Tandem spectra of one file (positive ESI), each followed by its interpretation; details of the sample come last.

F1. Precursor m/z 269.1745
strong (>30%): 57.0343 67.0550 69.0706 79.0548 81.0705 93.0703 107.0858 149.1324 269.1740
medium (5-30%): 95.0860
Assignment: The ion is C15H25O4+. Estimated probability 1.00. CE 27.5.
Annotated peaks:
- m/z 269.1740 C15H25O4+ precursor
- m/z 149.1324 C11H17+
- m/z 107.0858 C8H11+
- m/z 95.0860 C7H11+
- m/z 93.0703 C7H9+
- m/z 81.0705 C6H9+
- m/z 79.0548 C6H7+
- m/z 69.0706 C5H9+
- m/z 67.0550 C5H7+
- m/z 57.0343 C3H5O+

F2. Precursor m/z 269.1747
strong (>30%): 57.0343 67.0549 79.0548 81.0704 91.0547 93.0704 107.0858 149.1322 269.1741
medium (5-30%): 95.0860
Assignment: The ion is C15H25O4+. Estimated probability 1.00. CE 27.5.
Annotated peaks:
- m/z 269.1741 C15H25O4+ precursor
- m/z 149.1322 C11H17+
- m/z 107.0858 C8H11+
- m/z 95.0860 C7H11+
- m/z 93.0704 C7H9+
- m/z 91.0547 C7H7+
- m/z 81.0704 C6H9+
- m/z 79.0548 C6H7+
- m/z 67.0549 C5H7+
- m/z 57.0343 C3H5O+

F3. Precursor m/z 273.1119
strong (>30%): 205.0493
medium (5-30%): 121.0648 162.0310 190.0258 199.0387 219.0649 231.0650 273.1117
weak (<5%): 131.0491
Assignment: The ion is C16H17O4+. Class: Coumarins and derivatives. Estimated probability 1.00. CE 27.5.
Annotated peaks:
- m/z 273.1117 C16H17O4+ precursor
- m/z 231.0650 C13H11O4+ (loss of C3H6)
- m/z 219.0649 C12H11O4+ (loss of C4H6)
- m/z 205.0493 C11H9O4+ (loss of C5H8)
- m/z 199.0387 C12H7O3+ (loss of C4H10O)
- m/z 190.0258 C10H6O4+•
- m/z 162.0310 C9H6O3+•
- m/z 131.0491 C9H7O+
- m/z 121.0648 C8H9O+

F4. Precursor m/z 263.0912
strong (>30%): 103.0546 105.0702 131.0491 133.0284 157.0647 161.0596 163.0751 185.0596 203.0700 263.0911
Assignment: The ion is C14H15O5+. Estimated probability 0.99. CE 27.5.
Annotated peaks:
- m/z 263.0911 C14H15O5+ precursor
- m/z 203.0700 C12H11O3+ (loss of C2H4O2)
- m/z 185.0596 C12H9O2+ (loss of C2H6O3)
- m/z 163.0751 C10H11O2+
- m/z 161.0596 C10H9O2+
- m/z 157.0647 C11H9O+
- m/z 133.0284 C8H5O2+
- m/z 131.0491 C9H7O+
- m/z 105.0702 C8H9+
- m/z 103.0546 C8H7+

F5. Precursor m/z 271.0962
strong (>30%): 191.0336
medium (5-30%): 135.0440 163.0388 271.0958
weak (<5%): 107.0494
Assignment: Best ion formula, uncertain: C16H15O4+. Estimated probability 0.87. CE 27.5.
Annotated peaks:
- m/z 271.0958 C16H15O4+ precursor
- m/z 191.0336 C10H7O4+ (loss of C6H8)
- m/z 163.0388 C9H7O3+
- m/z 135.0440 C8H7O2+
- m/z 107.0494 C7H7O+

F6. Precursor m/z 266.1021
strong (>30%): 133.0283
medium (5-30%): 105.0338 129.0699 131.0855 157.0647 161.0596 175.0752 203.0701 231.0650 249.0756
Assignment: The ion is C13H16NO5+. Estimated probability 0.99. CE 27.5.
Annotated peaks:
- m/z 249.0756 C13H13O5+ (loss of NH3)
- m/z 231.0650 C13H11O4+ (loss of H2O + NH3)
- m/z 203.0701 C12H11O3+ (loss of CH5NO2)
- m/z 175.0752 C11H11O2+ (loss of C2H5NO3)
- m/z 161.0596 C10H9O2+
- m/z 157.0647 C11H9O+
- m/z 133.0283 C8H5O2+
- m/z 131.0855 C10H11+
- m/z 129.0699 C10H9+
- m/z 105.0338 C7H5O+

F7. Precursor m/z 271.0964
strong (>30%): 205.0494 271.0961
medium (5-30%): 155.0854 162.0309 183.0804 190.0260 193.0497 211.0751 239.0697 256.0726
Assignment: The ion is C16H15O4+. Estimated probability 1.00. CE 27.5.
Annotated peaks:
- m/z 271.0961 C16H15O4+ precursor
- m/z 256.0726 C15H12O4+•
- m/z 239.0697 C15H11O3+ (loss of CH4O)
- m/z 211.0751 C14H11O2+ (loss of C2H4O2)
- m/z 205.0494 C11H9O4+ (loss of C5H6)
- m/z 193.0497 C10H9O4+ (loss of C6H6)
- m/z 190.0260 C10H6O4+•
- m/z 183.0804 C13H11O+ (loss of C3H4O3)
- m/z 162.0309 C9H6O3+•
- m/z 155.0854 C12H11+

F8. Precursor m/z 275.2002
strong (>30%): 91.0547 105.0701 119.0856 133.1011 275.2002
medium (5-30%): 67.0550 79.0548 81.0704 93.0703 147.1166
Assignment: The ion is C18H27O2+. Class: Fatty Acyls. Estimated probability 1.00. CE 27.5.
Annotated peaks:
- m/z 275.2002 C18H27O2+ precursor
- m/z 147.1166 C11H15+
- m/z 133.1011 C10H13+
- m/z 119.0856 C9H11+
- m/z 105.0701 C8H9+
- m/z 93.0703 C7H9+
- m/z 91.0547 C7H7+
- m/z 81.0704 C6H9+
- m/z 79.0548 C6H7+
- m/z 67.0550 C5H7+

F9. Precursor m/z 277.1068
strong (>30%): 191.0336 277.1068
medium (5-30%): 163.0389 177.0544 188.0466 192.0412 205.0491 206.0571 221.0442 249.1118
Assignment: Ion C15H17O5+, likely [M+H]+ of C15H16O5; structure open. Class: Coumarins and derivatives. Estimated probability 0.94. CE 27.5.
Annotated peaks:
- m/z 277.1068 C15H17O5+ precursor
- m/z 249.1118 C14H17O4+ (loss of CO)
- m/z 221.0442 C11H9O5+ (loss of C4H8)
- m/z 206.0571 C11H10O4+•
- m/z 205.0491 C11H9O4+ (loss of C4H8O)
- m/z 192.0412 C10H8O4+•
- m/z 191.0336 C10H7O4+ (loss of C5H10O)
- m/z 188.0466 C11H8O3+•
- m/z 177.0544 C10H9O3+
- m/z 163.0389 C9H7O3+

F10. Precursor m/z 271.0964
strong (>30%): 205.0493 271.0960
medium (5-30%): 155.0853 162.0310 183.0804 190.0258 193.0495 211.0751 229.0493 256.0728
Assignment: The ion is C16H15O4+. Estimated probability 1.00. CE 27.5.
Annotated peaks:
- m/z 271.0960 C16H15O4+ precursor
- m/z 229.0493 C13H9O4+ (loss of C3H6)
- m/z 211.0751 C14H11O2+ (loss of C2H4O2)
- m/z 205.0493 C11H9O4+ (loss of C5H6)
- m/z 193.0495 C10H9O4+ (loss of C6H6)
- m/z 190.0258 C10H6O4+•
- m/z 183.0804 C13H11O+ (loss of C3H4O3)
- m/z 162.0310 C9H6O3+•
- m/z 155.0853 C12H11+

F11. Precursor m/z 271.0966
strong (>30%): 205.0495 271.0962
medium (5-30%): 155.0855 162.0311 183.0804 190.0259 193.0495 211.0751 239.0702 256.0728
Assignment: The ion is C16H15O4+. Estimated probability 1.00. CE 27.5.
Annotated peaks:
- m/z 271.0962 C16H15O4+ precursor
- m/z 256.0728 C15H12O4+•
- m/z 239.0702 C15H11O3+ (loss of CH4O)
- m/z 211.0751 C14H11O2+ (loss of C2H4O2)
- m/z 205.0495 C11H9O4+ (loss of C5H6)
- m/z 193.0495 C10H9O4+ (loss of C6H6)
- m/z 190.0259 C10H6O4+•
- m/z 183.0804 C13H11O+ (loss of C3H4O3)
- m/z 162.0311 C9H6O3+•
- m/z 155.0855 C12H11+

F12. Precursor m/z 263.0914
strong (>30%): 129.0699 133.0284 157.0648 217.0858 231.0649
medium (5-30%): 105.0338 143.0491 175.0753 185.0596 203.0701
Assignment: The ion is C14H15O5+. Estimated probability 1.00. CE 27.5.
Annotated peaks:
- m/z 231.0649 C13H11O4+ (loss of CH4O)
- m/z 217.0858 C13H13O3+ (loss of CH2O2)
- m/z 203.0701 C12H11O3+ (loss of C2H4O2)
- m/z 185.0596 C12H9O2+ (loss of C2H6O3)
- m/z 175.0753 C11H11O2+ (loss of C3H4O3)
- m/z 157.0648 C11H9O+
- m/z 143.0491 C10H7O+
- m/z 133.0284 C8H5O2+
- m/z 129.0699 C10H9+
- m/z 105.0338 C7H5O+

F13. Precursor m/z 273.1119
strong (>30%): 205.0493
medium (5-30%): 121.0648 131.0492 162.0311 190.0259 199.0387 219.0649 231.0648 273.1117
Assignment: The ion is C16H17O4+. Class: Coumarins and derivatives. Estimated probability 1.00. CE 27.5.
Annotated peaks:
- m/z 273.1117 C16H17O4+ precursor
- m/z 231.0648 C13H11O4+ (loss of C3H6)
- m/z 219.0649 C12H11O4+ (loss of C4H6)
- m/z 205.0493 C11H9O4+ (loss of C5H8)
- m/z 199.0387 C12H7O3+ (loss of C4H10O)
- m/z 190.0259 C10H6O4+•
- m/z 162.0311 C9H6O3+•
- m/z 131.0492 C9H7O+
- m/z 121.0648 C8H9O+

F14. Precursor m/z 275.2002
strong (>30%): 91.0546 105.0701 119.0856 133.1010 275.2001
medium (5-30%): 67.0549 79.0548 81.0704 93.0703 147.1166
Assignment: The ion is C18H27O2+. Class: Fatty Acyls. Estimated probability 1.00. CE 27.5.
Annotated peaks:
- m/z 275.2001 C18H27O2+ precursor
- m/z 147.1166 C11H15+
- m/z 133.1010 C10H13+
- m/z 119.0856 C9H11+
- m/z 105.0701 C8H9+
- m/z 93.0703 C7H9+
- m/z 91.0546 C7H7+
- m/z 81.0704 C6H9+
- m/z 79.0548 C6H7+
- m/z 67.0549 C5H7+

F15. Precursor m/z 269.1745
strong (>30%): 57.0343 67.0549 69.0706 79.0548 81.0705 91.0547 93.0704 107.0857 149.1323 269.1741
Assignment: The ion is C15H25O4+. Estimated probability 1.00. CE 27.5.
Annotated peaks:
- m/z 269.1741 C15H25O4+ precursor
- m/z 149.1323 C11H17+
- m/z 107.0857 C8H11+
- m/z 93.0704 C7H9+
- m/z 91.0547 C7H7+
- m/z 81.0705 C6H9+
- m/z 79.0548 C6H7+
- m/z 69.0706 C5H9+
- m/z 67.0549 C5H7+
- m/z 57.0343 C3H5O+

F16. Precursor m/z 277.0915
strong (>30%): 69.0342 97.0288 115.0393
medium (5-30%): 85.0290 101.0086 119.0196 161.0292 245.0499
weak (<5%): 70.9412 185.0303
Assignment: Ion C11H17O8+, likely [M+H]+ of C11H16O8; structure open. Estimated probability 0.97. CE 27.5.
Structure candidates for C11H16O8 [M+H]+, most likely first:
- Ranunculin, O=C1C=CC(COC2OC(CO)C(O)C(O)C2O)O1 0.44
- Siphonoside, O=C1C=C(COC2OC(CO)C(O)C(O)C2O)CO1 0.06
- O=C1C=CC(OC2OC(CO)C(O)C(O)C2O)CO1 0.06
- CC1=CC(OC2OC(CO)C(O)C(O)C2O)OC1=O (in silico) 0.05
- something else 0.39
Annotated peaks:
- m/z 185.0303 C4H9O8+ (loss of C7H8)
- m/z 115.0393 C5H7O3+
- m/z 97.0288 C5H5O2+
- m/z 85.0290 C4H5O2+
- m/z 69.0342 C4H5O+

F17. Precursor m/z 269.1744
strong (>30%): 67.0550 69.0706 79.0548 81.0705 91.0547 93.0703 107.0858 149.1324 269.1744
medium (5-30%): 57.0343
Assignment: The ion is C15H25O4+. Estimated probability 1.00. CE 27.5.
Annotated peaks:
- m/z 269.1744 C15H25O4+ precursor
- m/z 149.1324 C11H17+
- m/z 107.0858 C8H11+
- m/z 93.0703 C7H9+
- m/z 91.0547 C7H7+
- m/z 81.0705 C6H9+
- m/z 79.0548 C6H7+
- m/z 69.0706 C5H9+
- m/z 67.0550 C5H7+
- m/z 57.0343 C3H5O+

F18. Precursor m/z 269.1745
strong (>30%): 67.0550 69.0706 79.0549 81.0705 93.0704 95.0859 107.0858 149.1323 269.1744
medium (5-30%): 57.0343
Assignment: The ion is C15H25O4+. Estimated probability 1.00. CE 27.5.
Annotated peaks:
- m/z 269.1744 C15H25O4+ precursor
- m/z 149.1323 C11H17+
- m/z 107.0858 C8H11+
- m/z 95.0859 C7H11+
- m/z 93.0704 C7H9+
- m/z 81.0705 C6H9+
- m/z 79.0549 C6H7+
- m/z 69.0706 C5H9+
- m/z 67.0550 C5H7+
- m/z 57.0343 C3H5O+

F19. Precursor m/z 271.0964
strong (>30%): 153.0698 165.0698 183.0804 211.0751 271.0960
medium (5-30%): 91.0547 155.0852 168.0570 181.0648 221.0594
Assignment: Ion C16H15O4+, likely [M+H]+ of C16H14O4; structure open. Estimated probability 0.88. CE 27.5.
Structure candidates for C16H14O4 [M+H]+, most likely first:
- COc1cc(C=Cc2ccc(O)c(C=O)c2)ccc1O 0.09
- COc1cc(C=Cc2ccc(O)cc2)cc(C=O)c1O (in silico) 0.04
- something else 0.87
Annotated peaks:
- m/z 271.0960 C16H15O4+ precursor
- m/z 221.0594 C15H9O2+ (loss of CH6O2)
- m/z 211.0751 C14H11O2+ (loss of C2H4O2)
- m/z 183.0804 C13H11O+ (loss of C3H4O3)
- m/z 181.0648 C13H9O+ (loss of C3H6O3)
- m/z 168.0570 C12H8O+•
- m/z 165.0698 C13H9+
- m/z 155.0852 C12H11+
- m/z 153.0698 C12H9+
- m/z 91.0547 C7H7+

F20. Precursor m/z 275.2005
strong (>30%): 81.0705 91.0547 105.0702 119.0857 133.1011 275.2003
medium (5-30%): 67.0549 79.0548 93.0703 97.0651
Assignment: The ion is C18H27O2+. Class: Fatty Acyls. Estimated probability 1.00. CE 27.5.
Annotated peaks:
- m/z 275.2003 C18H27O2+ precursor
- m/z 133.1011 C10H13+
- m/z 119.0857 C9H11+
- m/z 105.0702 C8H9+
- m/z 97.0651 C6H9O+
- m/z 93.0703 C7H9+
- m/z 91.0547 C7H7+
- m/z 81.0705 C6H9+
- m/z 79.0548 C6H7+
- m/z 67.0549 C5H7+

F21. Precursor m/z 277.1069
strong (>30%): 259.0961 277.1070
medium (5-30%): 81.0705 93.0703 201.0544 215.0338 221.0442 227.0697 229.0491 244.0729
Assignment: Ion C15H17O5+, likely [M+H]+ of C15H16O5; structure open. Class: Coumarins and derivatives. Estimated probability 0.96. CE 27.5.
Annotated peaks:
- m/z 277.1070 C15H17O5+ precursor
- m/z 259.0961 C15H15O4+ (loss of H2O)
- m/z 244.0729 C14H12O4+•
- m/z 229.0491 C13H9O4+ (loss of C2H8O)
- m/z 227.0697 C14H11O3+ (loss of CH6O2)
- m/z 221.0442 C11H9O5+ (loss of C4H8)
- m/z 215.0338 C12H7O4+ (loss of C3H10O)
- m/z 201.0544 C12H9O3+ (loss of C3H8O2)
- m/z 93.0703 C7H9+
- m/z 81.0705 C6H9+

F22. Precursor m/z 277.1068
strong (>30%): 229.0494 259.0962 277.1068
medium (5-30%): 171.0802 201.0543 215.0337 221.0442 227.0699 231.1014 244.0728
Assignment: Ion C15H17O5+, likely [M+H]+ of C15H16O5; structure open. Class: Coumarins and derivatives. Estimated probability 0.99. CE 27.5.
Structure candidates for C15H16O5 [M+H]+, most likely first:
- COc1c(C=CC(C)(C)O)cc2ccc(=O)oc2c1O (in silico) 0.13
- something else 0.87
Annotated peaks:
- m/z 277.1068 C15H17O5+ precursor
- m/z 259.0962 C15H15O4+ (loss of H2O)
- m/z 244.0728 C14H12O4+•
- m/z 231.1014 C14H15O3+ (loss of CH2O2)
- m/z 229.0494 C13H9O4+ (loss of C2H8O)
- m/z 227.0699 C14H11O3+ (loss of CH6O2)
- m/z 221.0442 C11H9O5+ (loss of C4H8)
- m/z 215.0337 C12H7O4+ (loss of C3H10O)
- m/z 201.0543 C12H9O3+ (loss of C3H8O2)
- m/z 171.0802 C12H11O+

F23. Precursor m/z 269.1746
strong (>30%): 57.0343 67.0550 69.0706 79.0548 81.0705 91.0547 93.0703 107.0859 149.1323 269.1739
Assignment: The ion is C15H25O4+. Estimated probability 1.00. CE 27.5.
Annotated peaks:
- m/z 269.1739 C15H25O4+ precursor
- m/z 149.1323 C11H17+
- m/z 107.0859 C8H11+
- m/z 93.0703 C7H9+
- m/z 91.0547 C7H7+
- m/z 81.0705 C6H9+
- m/z 79.0548 C6H7+
- m/z 69.0706 C5H9+
- m/z 67.0550 C5H7+
- m/z 57.0343 C3H5O+

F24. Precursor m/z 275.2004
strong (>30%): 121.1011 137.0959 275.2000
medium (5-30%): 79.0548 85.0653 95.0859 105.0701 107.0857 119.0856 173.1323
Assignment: Precursor ion composition C18H27O2+; no structure assigned. CE 27.5.
Annotated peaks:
- m/z 275.2000 C18H27O2+ precursor
- m/z 173.1323 C13H17+
- m/z 137.0959 C9H13O+
- m/z 121.1011 C9H13+
- m/z 119.0856 C9H11+
- m/z 107.0857 C8H11+
- m/z 105.0701 C8H9+
- m/z 95.0859 C7H11+
- m/z 85.0653 C5H9O+
- m/z 79.0548 C6H7+

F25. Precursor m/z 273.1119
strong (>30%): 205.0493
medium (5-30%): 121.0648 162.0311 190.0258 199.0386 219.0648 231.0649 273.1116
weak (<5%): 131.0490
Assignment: The ion is C16H17O4+. Class: Coumarins and derivatives. Estimated probability 1.00. CE 27.5.
Annotated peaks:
- m/z 273.1116 C16H17O4+ precursor
- m/z 231.0649 C13H11O4+ (loss of C3H6)
- m/z 219.0648 C12H11O4+ (loss of C4H6)
- m/z 205.0493 C11H9O4+ (loss of C5H8)
- m/z 199.0386 C12H7O3+ (loss of C4H10O)
- m/z 190.0258 C10H6O4+•
- m/z 162.0311 C9H6O3+•
- m/z 131.0490 C9H7O+
- m/z 121.0648 C8H9O+

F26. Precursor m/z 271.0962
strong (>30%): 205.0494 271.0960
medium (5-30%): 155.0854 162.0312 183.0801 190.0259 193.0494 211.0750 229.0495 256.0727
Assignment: The ion is C16H15O4+. Estimated probability 1.00. CE 27.5.
Annotated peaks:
- m/z 271.0960 C16H15O4+ precursor
- m/z 256.0727 C15H12O4+•
- m/z 229.0495 C13H9O4+ (loss of C3H6)
- m/z 211.0750 C14H11O2+ (loss of C2H4O2)
- m/z 205.0494 C11H9O4+ (loss of C5H6)
- m/z 193.0494 C10H9O4+ (loss of C6H6)
- m/z 190.0259 C10H6O4+•
- m/z 183.0801 C13H11O+ (loss of C3H4O3)
- m/z 162.0312 C9H6O3+•
- m/z 155.0854 C12H11+

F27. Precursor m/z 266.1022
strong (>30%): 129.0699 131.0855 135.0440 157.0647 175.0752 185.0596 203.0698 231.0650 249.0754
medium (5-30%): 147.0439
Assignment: Ion C13H16NO5+, likely [M+NH4]+ of C13H12O5; structure open. Estimated probability 0.97. CE 27.5.
Annotated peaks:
- m/z 249.0754 C13H13O5+ (loss of NH3)
- m/z 231.0650 C13H11O4+ (loss of H2O + NH3)
- m/z 203.0698 C12H11O3+ (loss of CH5NO2)
- m/z 185.0596 C12H9O2+ (loss of CH7NO3)
- m/z 175.0752 C11H11O2+ (loss of C2H5NO3)
- m/z 157.0647 C11H9O+
- m/z 147.0439 C9H7O2+
- m/z 135.0440 C8H7O2+
- m/z 131.0855 C10H11+
- m/z 129.0699 C10H9+

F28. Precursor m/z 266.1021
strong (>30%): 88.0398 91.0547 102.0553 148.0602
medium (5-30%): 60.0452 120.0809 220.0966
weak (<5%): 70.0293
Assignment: Ion C13H16NO5+, likely [M+H]+ of C13H15NO5; structure open. Class: Carboxylic acids and derivatives. Estimated probability 0.99. CE 27.5.
Annotated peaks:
- m/z 220.0966 C12H14NO3+ (loss of CH2O2)
- m/z 148.0602 C5H10NO4+
- m/z 120.0809 C8H10N+
- m/z 102.0553 C4H8NO2+
- m/z 91.0547 C7H7+
- m/z 88.0398 C3H6NO2+
- m/z 70.0293 C3H4NO+
- m/z 60.0452 C2H6NO+

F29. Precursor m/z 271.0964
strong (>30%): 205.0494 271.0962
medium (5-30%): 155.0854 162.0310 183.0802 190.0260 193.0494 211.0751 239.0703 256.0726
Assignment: The ion is C16H15O4+. Estimated probability 1.00. CE 27.5.
Annotated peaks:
- m/z 271.0962 C16H15O4+ precursor
- m/z 256.0726 C15H12O4+•
- m/z 239.0703 C15H11O3+ (loss of CH4O)
- m/z 211.0751 C14H11O2+ (loss of C2H4O2)
- m/z 205.0494 C11H9O4+ (loss of C5H6)
- m/z 193.0494 C10H9O4+ (loss of C6H6)
- m/z 190.0260 C10H6O4+•
- m/z 183.0802 C13H11O+ (loss of C3H4O3)
- m/z 162.0310 C9H6O3+•
- m/z 155.0854 C12H11+

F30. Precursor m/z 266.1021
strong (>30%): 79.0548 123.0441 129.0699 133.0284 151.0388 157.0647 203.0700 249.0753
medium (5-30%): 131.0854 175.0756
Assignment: Ion C13H16NO5+, likely [M+NH4]+ of C13H12O5; structure open. Estimated probability 0.99. CE 27.5.
Structure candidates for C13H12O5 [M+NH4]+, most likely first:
- CC1=CC(OC=C2C(=O)OC3CC=CC23)OC1=O 0.19
- something else 0.81
Annotated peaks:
- m/z 249.0753 C13H13O5+ (loss of NH3)
- m/z 203.0700 C12H11O3+ (loss of CH5NO2)
- m/z 175.0756 C11H11O2+ (loss of C2H5NO3)
- m/z 157.0647 C11H9O+
- m/z 151.0388 C8H7O3+
- m/z 133.0284 C8H5O2+
- m/z 131.0854 C10H11+
- m/z 129.0699 C10H9+
- m/z 123.0441 C7H7O2+
- m/z 79.0548 C6H7+

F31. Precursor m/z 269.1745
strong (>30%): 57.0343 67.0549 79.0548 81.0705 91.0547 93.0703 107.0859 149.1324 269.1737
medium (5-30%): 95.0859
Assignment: The ion is C15H25O4+. Estimated probability 1.00. CE 27.5.
Annotated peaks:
- m/z 269.1737 C15H25O4+ precursor
- m/z 149.1324 C11H17+
- m/z 107.0859 C8H11+
- m/z 95.0859 C7H11+
- m/z 93.0703 C7H9+
- m/z 91.0547 C7H7+
- m/z 81.0705 C6H9+
- m/z 79.0548 C6H7+
- m/z 67.0549 C5H7+
- m/z 57.0343 C3H5O+

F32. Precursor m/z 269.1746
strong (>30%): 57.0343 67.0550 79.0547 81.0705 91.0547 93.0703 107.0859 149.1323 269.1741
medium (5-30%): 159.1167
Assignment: The ion is C15H25O4+. Estimated probability 1.00. CE 27.5.
Annotated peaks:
- m/z 269.1741 C15H25O4+ precursor
- m/z 159.1167 C12H15+
- m/z 149.1323 C11H17+
- m/z 107.0859 C8H11+
- m/z 93.0703 C7H9+
- m/z 91.0547 C7H7+
- m/z 81.0705 C6H9+
- m/z 79.0547 C6H7+
- m/z 67.0550 C5H7+
- m/z 57.0343 C3H5O+

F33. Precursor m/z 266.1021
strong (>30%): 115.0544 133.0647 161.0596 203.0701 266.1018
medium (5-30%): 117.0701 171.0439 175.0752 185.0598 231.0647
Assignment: The ion is C13H16NO5+. Estimated probability 1.00. CE 27.5.
Annotated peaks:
- m/z 266.1018 C13H16NO5+ precursor
- m/z 231.0647 C13H11O4+ (loss of H2O + NH3)
- m/z 203.0701 C12H11O3+ (loss of CH5NO2)
- m/z 185.0598 C12H9O2+ (loss of CH7NO3)
- m/z 175.0752 C11H11O2+ (loss of C2H5NO3)
- m/z 171.0439 C11H7O2+ (loss of C2H9NO3)
- m/z 161.0596 C10H9O2+
- m/z 133.0647 C9H9O+
- m/z 117.0701 C9H9+
- m/z 115.0544 C9H7+

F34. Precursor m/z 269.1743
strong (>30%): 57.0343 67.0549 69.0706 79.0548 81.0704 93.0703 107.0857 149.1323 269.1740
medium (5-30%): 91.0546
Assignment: The ion is C15H25O4+. Estimated probability 1.00. CE 27.5.
Annotated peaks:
- m/z 269.1740 C15H25O4+ precursor
- m/z 149.1323 C11H17+
- m/z 107.0857 C8H11+
- m/z 93.0703 C7H9+
- m/z 91.0546 C7H7+
- m/z 81.0704 C6H9+
- m/z 79.0548 C6H7+
- m/z 69.0706 C5H9+
- m/z 67.0549 C5H7+
- m/z 57.0343 C3H5O+

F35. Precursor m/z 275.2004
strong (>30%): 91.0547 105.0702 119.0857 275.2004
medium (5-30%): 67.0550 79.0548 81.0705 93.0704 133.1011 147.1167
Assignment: The ion is C18H27O2+. Class: Fatty Acyls. Estimated probability 1.00. CE 27.5.
Annotated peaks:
- m/z 275.2004 C18H27O2+ precursor
- m/z 147.1167 C11H15+
- m/z 133.1011 C10H13+
- m/z 119.0857 C9H11+
- m/z 105.0702 C8H9+
- m/z 93.0704 C7H9+
- m/z 91.0547 C7H7+
- m/z 81.0705 C6H9+
- m/z 79.0548 C6H7+
- m/z 67.0550 C5H7+

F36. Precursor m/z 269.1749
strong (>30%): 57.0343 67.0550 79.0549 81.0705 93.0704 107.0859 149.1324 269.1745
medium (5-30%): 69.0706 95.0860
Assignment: The ion is C15H25O4+. Estimated probability 1.00. CE 27.5.
Annotated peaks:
- m/z 269.1745 C15H25O4+ precursor
- m/z 149.1324 C11H17+
- m/z 107.0859 C8H11+
- m/z 95.0860 C7H11+
- m/z 93.0704 C7H9+
- m/z 81.0705 C6H9+
- m/z 79.0549 C6H7+
- m/z 69.0706 C5H9+
- m/z 67.0550 C5H7+
- m/z 57.0343 C3H5O+

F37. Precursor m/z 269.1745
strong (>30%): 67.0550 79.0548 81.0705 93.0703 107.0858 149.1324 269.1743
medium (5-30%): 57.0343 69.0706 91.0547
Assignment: The ion is C15H25O4+. Estimated probability 1.00. CE 27.5.
Annotated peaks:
- m/z 269.1743 C15H25O4+ precursor
- m/z 149.1324 C11H17+
- m/z 107.0858 C8H11+
- m/z 93.0703 C7H9+
- m/z 91.0547 C7H7+
- m/z 81.0705 C6H9+
- m/z 79.0548 C6H7+
- m/z 69.0706 C5H9+
- m/z 67.0550 C5H7+
- m/z 57.0343 C3H5O+

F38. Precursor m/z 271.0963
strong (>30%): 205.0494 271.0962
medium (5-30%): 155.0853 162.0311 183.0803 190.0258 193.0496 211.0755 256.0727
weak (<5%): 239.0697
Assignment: The ion is C16H15O4+. Estimated probability 1.00. CE 27.5.
Annotated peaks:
- m/z 271.0962 C16H15O4+ precursor
- m/z 239.0697 C15H11O3+ (loss of CH4O)
- m/z 211.0755 C14H11O2+ (loss of C2H4O2)
- m/z 205.0494 C11H9O4+ (loss of C5H6)
- m/z 193.0496 C10H9O4+ (loss of C6H6)
- m/z 190.0258 C10H6O4+•
- m/z 183.0803 C13H11O+ (loss of C3H4O3)
- m/z 155.0853 C12H11+

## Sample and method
Organism listed for the study: Clematis chinensis
Mass spectrometer: Q Exactive
Data set: Reference metabolome of Clematis chinensis, several tissues, redundant spectra removed
